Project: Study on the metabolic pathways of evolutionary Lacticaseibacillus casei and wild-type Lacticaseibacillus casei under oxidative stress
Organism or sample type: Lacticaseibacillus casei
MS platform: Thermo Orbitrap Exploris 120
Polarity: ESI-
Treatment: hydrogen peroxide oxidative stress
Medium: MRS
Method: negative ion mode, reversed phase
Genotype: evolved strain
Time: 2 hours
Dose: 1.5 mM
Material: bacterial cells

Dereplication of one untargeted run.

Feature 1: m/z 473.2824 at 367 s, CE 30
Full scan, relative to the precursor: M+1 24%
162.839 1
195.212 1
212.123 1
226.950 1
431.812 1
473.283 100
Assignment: Unassigned.

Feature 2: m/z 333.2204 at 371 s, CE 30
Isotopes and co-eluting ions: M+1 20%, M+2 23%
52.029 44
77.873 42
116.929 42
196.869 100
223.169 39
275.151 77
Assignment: Unassigned.

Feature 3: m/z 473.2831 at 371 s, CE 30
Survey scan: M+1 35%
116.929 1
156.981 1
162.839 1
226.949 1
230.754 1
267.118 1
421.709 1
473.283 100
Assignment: No confident match or formula.

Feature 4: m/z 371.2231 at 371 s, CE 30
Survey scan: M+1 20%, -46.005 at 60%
110.953 4
191.851 4
223.983 5
325.217 100 C22H29O2-
339.235 7
347.351 4
Assignment: The ion is C23H31O4-. Estimated probability 0.98.

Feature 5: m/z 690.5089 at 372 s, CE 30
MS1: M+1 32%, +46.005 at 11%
152.996 14 C3H6O5P-
241.217 6 C15H29O2-
255.233 100 C16H31O2-
434.268 8 C21H41NO6P-
690.506 23 precursor
Assignment: The ion is C37H73NO8P-. Estimated probability 1.00.

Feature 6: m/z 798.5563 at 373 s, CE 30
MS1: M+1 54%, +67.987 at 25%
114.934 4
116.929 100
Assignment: Not annotated.

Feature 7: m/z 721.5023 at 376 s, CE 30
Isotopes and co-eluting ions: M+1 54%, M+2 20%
152.996 9 C3H6O5P-
227.202 9 C14H27O2-
241.218 15 C15H29O2-
255.233 100 C16H31O2-
256.236 5
269.249 8 C17H33O2-
283.264 6 C18H35O2-
721.497 10 precursor
Assignment: PG 16:0_16:0, C38H75O10P, [M-H]-; phosphatidylglycerol (or its isomer BMP) by its class-specific fragments.

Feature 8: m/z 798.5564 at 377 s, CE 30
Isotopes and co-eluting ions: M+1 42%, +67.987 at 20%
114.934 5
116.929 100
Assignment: No annotation.

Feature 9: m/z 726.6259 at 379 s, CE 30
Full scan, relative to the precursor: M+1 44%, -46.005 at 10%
265.218 5 C17H29O2-
337.349 5
382.369 5 C24H48NO2-
383.353 25 C24H47O3-
426.395 16 C26H52NO3-
438.395 13 C27H52NO3-
680.620 100 C42H82NO5-
681.623 10
Assignment: The ion is C43H84NO7-. Likely class: Sphingolipids. Estimated probability 1.00.

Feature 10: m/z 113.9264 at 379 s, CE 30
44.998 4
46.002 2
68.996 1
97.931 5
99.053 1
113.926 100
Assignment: No confident match or formula.

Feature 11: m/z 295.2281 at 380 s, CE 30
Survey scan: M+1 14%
116.928 2
134.895 4
141.129 7 C9H17O-
155.145 4 C10H19O-
226.956 3
249.223 12 C17H29O-
277.216 2
292.332 2
295.228 100 precursor
Assignment: The ion is C18H31O3-. Likely class: Fatty Acyls. Estimated probability 1.00.

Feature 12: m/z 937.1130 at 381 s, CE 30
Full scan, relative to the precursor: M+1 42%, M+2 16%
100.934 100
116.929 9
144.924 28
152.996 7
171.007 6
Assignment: Unknown.

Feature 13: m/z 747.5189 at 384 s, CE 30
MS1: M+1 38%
152.996 12 C3H6O5P-
255.233 100 C16H31O2-
256.236 4
271.228 4 C16H31O3-
281.249 95 C18H33O2-
283.265 5 C18H35O2-
747.518 17 precursor
Assignment: PG 16:0_18:1, C40H77O10P, [M-H]-; phosphatidylglycerol (or its isomer BMP) by its class-specific fragments.

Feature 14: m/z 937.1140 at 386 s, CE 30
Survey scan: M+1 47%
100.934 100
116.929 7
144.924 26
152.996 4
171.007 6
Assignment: No confident match or formula.

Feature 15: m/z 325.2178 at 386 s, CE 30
107.050 5 C7H7O-
116.928 1
149.097 13 C10H13O-
163.113 14 C11H15O-
205.160 5 C14H21O-
325.219 100 precursor
Assignment: Ion C22H29O2-, likely [M-H]- of C22H30O2; structure open. Likely class: Benzene and substituted derivatives. Estimated probability 1.00.
Candidates for C22H30O2 [M-H]-, with the chance of each: 15% Cc1cc(Cc2cc(C)cc(C(C)(C)C)c2O)c(O)c(C(C)C)c1 | 6% 2,4-ditert-butyl-6-[(2-hydroxy-5-methylphenyl)methyl]phenol, Cc1ccc(O)c(Cc2cc(C(C)(C)C)cc(C(C)(C)C)c2O)c1 | 3% 2,6-ditert-butyl-4-[(2-hydroxy-5-methylphenyl)methyl]phenol, Cc1ccc(O)c(Cc2cc(C(C)(C)C)c(O)c(C(C)(C)C)c2)c1 | 76% none of these

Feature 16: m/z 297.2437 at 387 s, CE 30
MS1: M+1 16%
59.014 100 C2H3O2-
134.895 7
238.836 14
297.244 21 precursor
Assignment: The ion is C18H33O3-. Likely class: Fatty Acyls. Estimated probability 1.00.

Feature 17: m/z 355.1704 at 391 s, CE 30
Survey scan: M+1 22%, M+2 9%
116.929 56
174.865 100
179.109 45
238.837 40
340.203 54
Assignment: No annotation.

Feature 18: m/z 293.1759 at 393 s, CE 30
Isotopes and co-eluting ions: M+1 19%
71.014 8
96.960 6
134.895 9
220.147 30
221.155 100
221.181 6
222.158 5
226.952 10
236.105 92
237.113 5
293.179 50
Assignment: No confident match or formula.

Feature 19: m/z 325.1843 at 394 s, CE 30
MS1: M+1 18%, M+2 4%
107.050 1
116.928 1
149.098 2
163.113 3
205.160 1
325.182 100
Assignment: Not annotated.

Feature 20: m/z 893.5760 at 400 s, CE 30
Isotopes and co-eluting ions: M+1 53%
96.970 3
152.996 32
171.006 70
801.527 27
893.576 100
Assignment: No confident match or formula.
